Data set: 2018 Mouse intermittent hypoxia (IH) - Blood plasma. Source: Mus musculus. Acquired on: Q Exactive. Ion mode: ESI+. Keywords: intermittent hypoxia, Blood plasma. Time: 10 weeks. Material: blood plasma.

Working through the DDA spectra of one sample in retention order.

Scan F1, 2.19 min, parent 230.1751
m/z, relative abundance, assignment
67.0546, 12, C5H7+
72.0811, 10, C4H10N+
81.0701, 38, C6H9+
83.0857, 31, C6H11+
84.9598, 11, 
93.0701, 11, C7H9+
97.0650, 24, C6H9O+
99.0806, 100, C6H11O+
101.0598, 10, C5H9O2+
107.0857, 27, C8H11+
109.1014, 42, C8H13+
111.0808, 10, C7H11O+
121.1017, 10, C9H13+
135.0811, 10, C9H11O+ (C3H13NO2 lost)
149.0967, 15, C10H13O+ (C2H11NO2 lost)
157.0497, 12, 
166.0004, 10, 
167.1070, 31, C10H15O2+ (C2H9NO lost)
177.0916, 14, 
195.1022, 28, 
212.1286, 14, 
213.1125, 38, 
Assignment: The ion is C12H24NO3+. Estimated probability 1.00.

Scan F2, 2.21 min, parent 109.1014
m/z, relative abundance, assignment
55.0547, 7, C4H7+ (C4H6 lost)
65.0389, 2, 
67.0546, 100, C5H7+ (C3H6 lost)
68.0579, 6, 
69.0702, 3, 
77.9990, 1, 
79.0544, 5, C6H7+ (C2H6 lost)
81.0701, 31, C6H9+ (C2H4 lost)
82.0734, 2, 
87.0041, 14, 
96.0094, 2, 
107.0857, 4, 
109.1014, 89, C8H13+ (precursor)
Assignment: The ion is C8H13+. Estimated probability 1.00.

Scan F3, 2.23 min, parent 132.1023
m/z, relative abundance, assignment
56.9653, 5, 
60.0448, 5, C2H6NO+ (C4H8O lost)
60.0812, 3, 
69.0702, 4, C5H9+ (CH5NO2 lost)
72.0811, 5, C4H10N+ (C2H4O2 lost)
73.0287, 7, C3H5O2+ (C3H9N lost)
77.0130, 4, 
79.0180, 6, 
86.0601, 3, 
86.0965, 100, C5H12N+ (CH2O2 lost)
87.0998, 7, 
88.0043, 15, 
88.0234, 24, 
89.0020, 5, 
90.0549, 4, C3H8NO2+ (C3H6 lost)
97.0097, 10, 
97.0285, 9, 
98.0073, 2, 
105.0701, 6, 
115.1233, 2, 
115.9642, 3, 
132.1023, 9, C6H14NO2+ (precursor)
Assignment: C6H14NO2+; most likely C6H13NO2 as [M+H]+. No structure assigned. Estimated probability 0.96.
Ranked candidates for C6H13NO2 [M+H]+: Leucine, CC(C)CC(N)C(=O)O: 0.49; Isoleucine, CCC(C)C(N)C(=O)O: 0.08; Norleucine, CCCCC(N)C(=O)O: 0.03; other: 0.40
